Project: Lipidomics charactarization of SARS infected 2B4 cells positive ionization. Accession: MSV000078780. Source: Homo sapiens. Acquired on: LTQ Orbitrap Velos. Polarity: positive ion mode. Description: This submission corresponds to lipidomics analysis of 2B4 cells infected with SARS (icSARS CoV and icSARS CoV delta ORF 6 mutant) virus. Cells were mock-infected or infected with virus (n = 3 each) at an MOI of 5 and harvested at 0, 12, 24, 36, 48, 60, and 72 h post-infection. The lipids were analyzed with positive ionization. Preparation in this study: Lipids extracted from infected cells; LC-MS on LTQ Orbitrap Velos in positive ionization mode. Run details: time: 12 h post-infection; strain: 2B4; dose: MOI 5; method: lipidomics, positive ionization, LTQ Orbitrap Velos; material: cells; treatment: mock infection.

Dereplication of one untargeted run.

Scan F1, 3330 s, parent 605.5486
peak_mz 93.070 | ab 7 | ann C7H9+
peak_mz 95.085 | ab 67 | ann C7H11+
peak_mz 97.101 | ab 40 | ann C7H13+
peak_mz 107.086 | ab 7 | ann C8H11+
peak_mz 109.101 | ab 50 | ann C8H13+
peak_mz 111.081 | ab 2
peak_mz 111.117 | ab 20 | ann C8H15+
peak_mz 121.101 | ab 25 | ann C9H13+
peak_mz 123.117 | ab 26 | ann C9H15+
peak_mz 125.132 | ab 4 | ann C9H17+
peak_mz 135.117 | ab 28 | ann C10H15+
peak_mz 137.132 | ab 11 | ann C10H17+
peak_mz 149.132 | ab 15 | ann C11H17+
peak_mz 153.127 | ab 2
peak_mz 163.148 | ab 5 | ann C12H19+
peak_mz 165.164 | ab 5 | ann C12H21+
peak_mz 177.163 | ab 2
peak_mz 247.242 | ab 11 | ann C18H31+
peak_mz 249.256 | ab 3
peak_mz 252.268 | ab 4
peak_mz 265.252 | ab 25 | ann C18H33O+
peak_mz 266.285 | ab 7
peak_mz 267.268 | ab 9 | ann C18H35O+
peak_mz 284.296 | ab 2
peak_mz 586.593 | ab 3
peak_mz 587.595 | ab 2
peak_mz 605.549 | ab 100 | ann C39H73O4+ precursor
ID: Likely formula C39H74O5 ([M+H-H2O]+, ion C39H73O4+). Class: Glycerolipids. (p = 0.94)

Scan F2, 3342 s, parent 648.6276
peak_mz 95.086 | ab 6 | ann C7H11+
peak_mz 97.101 | ab 5 | ann C7H13+
peak_mz 109.101 | ab 4 | ann C8H13+
peak_mz 123.117 | ab 4
peak_mz 252.268 | ab 28 | ann C17H34N+
peak_mz 264.268 | ab 100 | ann C18H34N+
peak_mz 265.272 | ab 9
peak_mz 266.284 | ab 93 | ann C18H36N+
peak_mz 282.279 | ab 21 | ann C18H36NO+
peak_mz 284.296 | ab 3
peak_mz 630.617 | ab 39 | ann C42H80NO2+ (H2O lost)
peak_mz 648.627 | ab 13 | ann C42H82NO3+ precursor
ID: Level 3: Cer 18:1;O2/24:1 | C42H81NO3 | [M+H]+. Double-bond positions are not determined.

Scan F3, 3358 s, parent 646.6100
peak_mz 252.268 | ab 26 | ann C17H34N+
peak_mz 264.268 | ab 100 | ann C18H34N+
peak_mz 282.279 | ab 13 | ann C18H36NO+
ID: [M+H]+ of Cer 18:1;O2/24:2, C42H79NO3 (rule-based lipid annotation).

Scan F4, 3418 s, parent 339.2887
peak_mz 93.070 | ab 7 | ann C7H9+
peak_mz 95.086 | ab 29 | ann C7H11+
peak_mz 97.065 | ab 5 | ann C6H9O+
peak_mz 97.101 | ab 25 | ann C7H13+
peak_mz 107.086 | ab 8 | ann C8H11+
peak_mz 109.101 | ab 21 | ann C8H13+
peak_mz 111.080 | ab 6 | ann C7H11O+
peak_mz 111.117 | ab 11 | ann C8H15+
peak_mz 114.091 | ab 3
peak_mz 121.101 | ab 24 | ann C9H13+
peak_mz 123.117 | ab 9 | ann C9H15+
peak_mz 125.096 | ab 5 | ann C8H13O+
peak_mz 135.117 | ab 25 | ann C10H15+
peak_mz 137.132 | ab 3 | ann C10H17+
peak_mz 139.112 | ab 5 | ann C9H15O+
peak_mz 149.132 | ab 13 | ann C11H17+
peak_mz 151.148 | ab 3 | ann C11H19+
peak_mz 153.127 | ab 4 | ann C10H17O+
peak_mz 163.148 | ab 7 | ann C12H19+
peak_mz 165.164 | ab 3 | ann C12H21+
peak_mz 177.164 | ab 4 | ann C13H21+
peak_mz 191.179 | ab 3 | ann C14H23+
peak_mz 247.242 | ab 6 | ann C18H31+ (C3H8O3 lost)
peak_mz 265.252 | ab 6 | ann C18H33O+ (C3H6O2 lost)
peak_mz 303.305 | ab 4
peak_mz 304.308 | ab 3
peak_mz 321.315 | ab 3
peak_mz 339.289 | ab 100 | ann C21H39O3+ precursor
ID: Ion formula C21H39O3+; adduct and structure open. (p = 1.00)

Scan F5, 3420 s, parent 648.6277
peak_mz 252.268 | ab 26 | ann C17H34N+
peak_mz 264.268 | ab 100 | ann C18H34N+
peak_mz 282.279 | ab 19 | ann C18H36NO+
peak_mz 630.617 | ab 6 | ann C42H80NO2+ (H2O lost)
peak_mz 648.628 | ab 7 | ann C42H82NO3+ precursor
ID: Fragments are those of a ceramide. Mass fits Cer 18:1;O2/24:1, C42H81NO3, as [M+H]+. Double-bond positions are not determined.

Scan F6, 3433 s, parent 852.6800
peak_mz 125.000 | ab 4 | ann C2H6O4P+
peak_mz 184.073 | ab 100 | ann C5H15NO4P+
peak_mz 484.324 | ab 4
peak_mz 485.327 | ab 6
peak_mz 689.624 | ab 5 | ann C48H81O2+
peak_mz 852.680 | ab 93 | ann C50H95NO7P+ precursor
ID: Level 3: PC O-42:4 | C50H94NO7P | [M+H]+.

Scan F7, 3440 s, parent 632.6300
peak_mz 95.085 | ab 4 | ann C7H11+
peak_mz 97.101 | ab 4
peak_mz 109.101 | ab 4
peak_mz 264.268 | ab 34 | ann C18H34N+
peak_mz 265.272 | ab 33
peak_mz 266.284 | ab 100 | ann C18H36N+
peak_mz 282.279 | ab 4 | ann C18H36NO+
peak_mz 283.282 | ab 4
peak_mz 284.295 | ab 13 | ann C18H38NO+
peak_mz 366.373 | ab 4 | ann C24H48NO+
peak_mz 614.623 | ab 38 | ann C42H80NO+ (H2O lost)
peak_mz 632.632 | ab 11 | ann C42H82NO2+ precursor
ID: Fragments are those of a ceramide. Mass fits Cer 18:1;O2/24:0, C42H83NO3, as [M+H-H2O]+.

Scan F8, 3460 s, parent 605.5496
peak_mz 93.070 | ab 12 | ann C7H9+
peak_mz 95.086 | ab 100 | ann C7H11+
peak_mz 97.101 | ab 52 | ann C7H13+
peak_mz 99.080 | ab 3
peak_mz 107.086 | ab 11 | ann C8H11+
peak_mz 109.101 | ab 66 | ann C8H13+
peak_mz 111.081 | ab 3
peak_mz 111.117 | ab 28 | ann C8H15+
peak_mz 121.101 | ab 37 | ann C9H13+
peak_mz 123.117 | ab 33 | ann C9H15+
peak_mz 125.132 | ab 5 | ann C9H17+
peak_mz 135.117 | ab 38 | ann C10H15+
peak_mz 137.132 | ab 15 | ann C10H17+
peak_mz 149.132 | ab 21 | ann C11H17+
peak_mz 151.148 | ab 9 | ann C11H19+
peak_mz 153.127 | ab 5 | ann C10H17O+
peak_mz 163.148 | ab 8 | ann C12H19+
peak_mz 165.164 | ab 7 | ann C12H21+
peak_mz 247.242 | ab 15 | ann C18H31+
peak_mz 249.258 | ab 3
peak_mz 252.268 | ab 3
peak_mz 264.268 | ab 25
peak_mz 265.253 | ab 30 | ann C18H33O+
peak_mz 267.267 | ab 6 | ann C18H35O+
peak_mz 282.279 | ab 6
peak_mz 605.549 | ab 94 | ann C39H73O4+ precursor
ID: Likely formula C39H74O5 ([M+H-H2O]+, ion C39H73O4+). Class: Glycerolipids. (p = 0.95)

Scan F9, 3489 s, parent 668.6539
peak_mz 95.086 | ab 3
peak_mz 254.284 | ab 3
peak_mz 266.284 | ab 30 | ann C18H36N+
peak_mz 283.263 | ab 4 | ann C18H35O2+
peak_mz 284.295 | ab 34 | ann C18H38NO+
peak_mz 311.294 | ab 3
peak_mz 384.383 | ab 11 | ann C24H50NO2+
peak_mz 632.633 | ab 11 | ann C42H82NO2+ (2 H2O lost)
peak_mz 650.644 | ab 100 | ann C42H84NO3+ (H2O lost)
ID: Likely formula C42H85NO4 ([M+H]+, ion C42H86NO4+). Class: Sphingolipids. (p = 1.00)

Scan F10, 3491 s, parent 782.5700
peak_mz 146.982 | ab 15 | ann C2H5NaO4P+
peak_mz 184.073 | ab 100
peak_mz 577.519 | ab 7 | ann C37H69O4+
peak_mz 599.501 | ab 11
ID: Ion formula C42H82NNaO8P+; adduct and structure open. Class: Glycerophospholipids. (p = 0.97)

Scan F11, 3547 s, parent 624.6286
peak_mz 266.284 | ab 20 | ann C18H36N+
peak_mz 268.300 | ab 10 | ann C18H38N+
peak_mz 284.295 | ab 37 | ann C18H38NO+
peak_mz 302.305 | ab 7 | ann C18H40NO2+
peak_mz 340.357 | ab 23 | ann C22H46NO+
peak_mz 588.607 | ab 7 | ann C40H78NO+ (2 H2O lost)
peak_mz 606.618 | ab 100 | ann C40H80NO2+ (H2O lost)
ID: [M+H]+ of Cer 40:0;O2, C40H81NO3; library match, given at the level the spectrum supports. Only the total of carbons and double bonds is known. (ceramide)

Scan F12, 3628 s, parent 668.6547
peak_mz 266.284 | ab 28 | ann C18H36N+
peak_mz 283.263 | ab 4
peak_mz 284.295 | ab 36 | ann C18H38NO+
peak_mz 311.294 | ab 4
peak_mz 384.383 | ab 11 | ann C24H50NO2+
peak_mz 632.633 | ab 11 | ann C42H82NO2+ (2 H2O lost)
peak_mz 650.644 | ab 100 | ann C42H84NO3+ (H2O lost)
ID: Likely formula C42H85NO4 ([M+H]+, ion C42H86NO4+). Class: Sphingolipids. (p = 1.00)

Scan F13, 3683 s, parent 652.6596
peak_mz 266.284 | ab 19 | ann C18H36N+
peak_mz 268.300 | ab 38 | ann C18H38N+
peak_mz 284.295 | ab 33 | ann C18H38NO+
peak_mz 302.305 | ab 7 | ann C18H40NO2+
peak_mz 368.388 | ab 17 | ann C24H50NO+
peak_mz 384.383 | ab 4
peak_mz 616.638 | ab 6 | ann C42H82NO+ (2 H2O lost)
peak_mz 634.650 | ab 100 | ann C42H84NO2+ (H2O lost)
ID: Cer 42:0;O2, C42H85NO3, [M+H]+ (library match). Compound class: ceramide.

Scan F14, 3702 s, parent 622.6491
peak_mz 268.300 | ab 100 | ann C18H38N+
peak_mz 286.310 | ab 12 | ann C18H40NO+
peak_mz 354.373 | ab 32 | ann C23H48NO+
peak_mz 604.638 | ab 37 | ann C41H82NO+ (H2O lost)
ID: Likely formula C41H83NO2 ([M+H]+, ion C41H84NO2+). Class: Fatty Acyls. (p = 0.99).
Chance of each structure for C41H83NO2 [M+H]+: CCCCCCCCCCCCCCCCCCCCCCC(=O)NC(C)C(O)CCCCCCCCCCCCCCC (in silico), p=19%; none of these, p=81%

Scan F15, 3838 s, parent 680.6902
peak_mz 294.315 | ab 18 | ann C20H40N+
peak_mz 296.331 | ab 12
peak_mz 312.326 | ab 37 | ann C20H42NO+
peak_mz 330.336 | ab 6 | ann C20H44NO2+
peak_mz 368.388 | ab 20 | ann C24H50NO+
peak_mz 644.670 | ab 6 | ann C44H86NO+ (2 H2O lost)
peak_mz 662.680 | ab 100 | ann C44H88NO2+ (H2O lost)
ID: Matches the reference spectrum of Cer 44:0;O2: C44H89NO3, ion [M+H]+. Sum composition; the individual chains are not resolved. Compound class: ceramide.

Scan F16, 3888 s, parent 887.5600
peak_mz 109.101 | ab 4
peak_mz 184.073 | ab 21 | ann C9H12O4+•
peak_mz 265.008 | ab 3
peak_mz 283.018 | ab 100 | ann C6H13NaO9P+
peak_mz 332.829 | ab 3
peak_mz 494.457 | ab 3
peak_mz 605.546 | ab 16 | ann C37H74NaO4+
peak_mz 649.084 | ab 3
ID: Likely formula C45H85O13P ([M+Na]+, ion C45H85NaO13P+). Class: Glycerophospholipids. (p = 0.96)

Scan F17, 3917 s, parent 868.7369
peak_mz 91.054 | ab 7 | ann C7H7+
peak_mz 93.070 | ab 6 | ann C7H9+
peak_mz 95.085 | ab 28 | ann C7H11+
peak_mz 97.101 | ab 9 | ann C7H13+
peak_mz 105.070 | ab 5 | ann C8H9+
peak_mz 109.101 | ab 22 | ann C8H13+
peak_mz 111.117 | ab 6 | ann C8H15+
peak_mz 117.070 | ab 7 | ann C9H9+
peak_mz 119.085 | ab 10 | ann C9H11+
peak_mz 121.101 | ab 7 | ann C9H13+
peak_mz 123.117 | ab 12 | ann C9H15+
peak_mz 131.085 | ab 9 | ann C10H11+
peak_mz 133.101 | ab 7 | ann C10H13+
peak_mz 137.132 | ab 6 | ann C10H17+
peak_mz 145.101 | ab 7 | ann C11H13+
peak_mz 157.101 | ab 5 | ann C12H13+
peak_mz 159.117 | ab 7 | ann C12H15+
peak_mz 171.116 | ab 7 | ann C13H15+
peak_mz 201.164 | ab 5 | ann C15H21+
peak_mz 211.205 | ab 12 | ann C14H27O+
peak_mz 239.236 | ab 7 | ann C16H31O+
peak_mz 285.242 | ab 8 | ann C17H33O3+
peak_mz 293.225 | ab 9 | ann C22H29+
peak_mz 311.237 | ab 9 | ann C22H31O+
peak_mz 313.273 | ab 9 | ann C19H37O3+
peak_mz 523.471 | ab 100 | ann C33H63O4+
peak_mz 595.471 | ab 20 | ann C39H63O4+
peak_mz 623.503 | ab 19 | ann C41H67O4+
ID: triacylglycerol; TG 52:6; C55H94O6; [M+NH4]+. Sum composition; the individual chains are not resolved.

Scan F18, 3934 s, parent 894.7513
peak_mz 91.054 | ab 10 | ann C7H7+
peak_mz 93.070 | ab 9 | ann C7H9+
peak_mz 95.085 | ab 30 | ann C7H11+
peak_mz 97.101 | ab 11 | ann C7H13+
peak_mz 105.070 | ab 8 | ann C8H9+
peak_mz 107.086 | ab 9 | ann C8H11+
peak_mz 109.101 | ab 21 | ann C8H13+
peak_mz 117.070 | ab 8 | ann C9H9+
peak_mz 119.085 | ab 10 | ann C9H11+
peak_mz 121.101 | ab 22 | ann C9H13+
peak_mz 123.117 | ab 14 | ann C9H15+
peak_mz 131.085 | ab 15 | ann C10H11+
peak_mz 133.101 | ab 9 | ann C10H13+
peak_mz 135.117 | ab 18 | ann C10H15+
peak_mz 137.132 | ab 7 | ann C10H17+
peak_mz 143.085 | ab 6 | ann C11H11+
peak_mz 145.101 | ab 9 | ann C11H13+
peak_mz 149.132 | ab 8 | ann C11H17+
peak_mz 159.117 | ab 8 | ann C12H15+
peak_mz 219.210 | ab 8 | ann C16H27+
peak_mz 237.221 | ab 11 | ann C16H29O+
peak_mz 239.236 | ab 8 | ann C16H31O+
peak_mz 293.226 | ab 8 | ann C22H29+
peak_mz 311.237 | ab 7 | ann C22H31O+
peak_mz 313.273 | ab 10 | ann C19H37O3+
peak_mz 549.487 | ab 100 | ann C35H65O4+
peak_mz 621.487 | ab 16 | ann C41H65O4+
peak_mz 623.501 | ab 19 | ann C41H67O4+
ID: triacylglycerol; TG 54:7; C57H96O6; [M+NH4]+.

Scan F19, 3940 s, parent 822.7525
peak_mz 95.086 | ab 19 | ann C7H11+
peak_mz 97.101 | ab 7 | ann C7H13+
peak_mz 109.101 | ab 12 | ann C8H13+
peak_mz 111.117 | ab 5 | ann C8H15+
peak_mz 121.101 | ab 8 | ann C9H13+
peak_mz 123.117 | ab 8 | ann C9H15+
peak_mz 135.117 | ab 7 | ann C10H15+
peak_mz 137.132 | ab 6 | ann C10H17+
peak_mz 146.982 | ab 3
peak_mz 149.132 | ab 3
peak_mz 184.073 | ab 100
peak_mz 198.974 | ab 4
peak_mz 211.206 | ab 4
peak_mz 219.211 | ab 3
peak_mz 237.221 | ab 3
peak_mz 239.237 | ab 8 | ann C16H31O+
peak_mz 265.253 | ab 6 | ann C18H33O+
peak_mz 313.273 | ab 8 | ann C19H37O3+
peak_mz 521.456 | ab 6 | ann C33H61O4+
peak_mz 522.459 | ab 6
peak_mz 523.469 | ab 24
peak_mz 537.485 | ab 3
peak_mz 549.487 | ab 44 | ann C35H65O4+
peak_mz 550.491 | ab 7
peak_mz 551.502 | ab 29 | ann C35H67O4+
peak_mz 563.503 | ab 6 | ann C36H67O4+
peak_mz 577.518 | ab 23 | ann C37H69O4+
ID: Lipid: TG 48:1 (C51H96O6, [M+NH4]+). Sum composition; the individual chains are not resolved.

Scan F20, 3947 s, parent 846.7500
peak_mz 93.070 | ab 4
peak_mz 95.086 | ab 21 | ann C7H11+
peak_mz 97.101 | ab 12 | ann C7H13+
peak_mz 107.086 | ab 5 | ann C8H11+
peak_mz 109.101 | ab 13 | ann C8H13+
peak_mz 111.117 | ab 6 | ann C8H15+
peak_mz 121.101 | ab 20 | ann C9H13+
peak_mz 123.117 | ab 11 | ann C9H15+
peak_mz 135.117 | ab 19 | ann C10H15+
peak_mz 137.132 | ab 8 | ann C10H17+
peak_mz 149.132 | ab 9 | ann C11H17+
peak_mz 163.148 | ab 4 | ann C12H19+
peak_mz 184.073 | ab 38
peak_mz 219.211 | ab 7 | ann C16H27+
peak_mz 237.221 | ab 22 | ann C16H29O+
peak_mz 247.242 | ab 4 | ann C18H31+
peak_mz 265.252 | ab 13 | ann C18H33O+
peak_mz 311.258 | ab 5 | ann C19H35O3+
peak_mz 339.289 | ab 4 | ann C21H39O3+
peak_mz 524.475 | ab 3
peak_mz 547.472 | ab 67 | ann C35H63O4+
peak_mz 575.503 | ab 100 | ann C37H67O4+
peak_mz 603.535 | ab 5 | ann C39H71O4+
ID: Lipid: TG 50:3 (C53H96O6, [M+NH4]+).
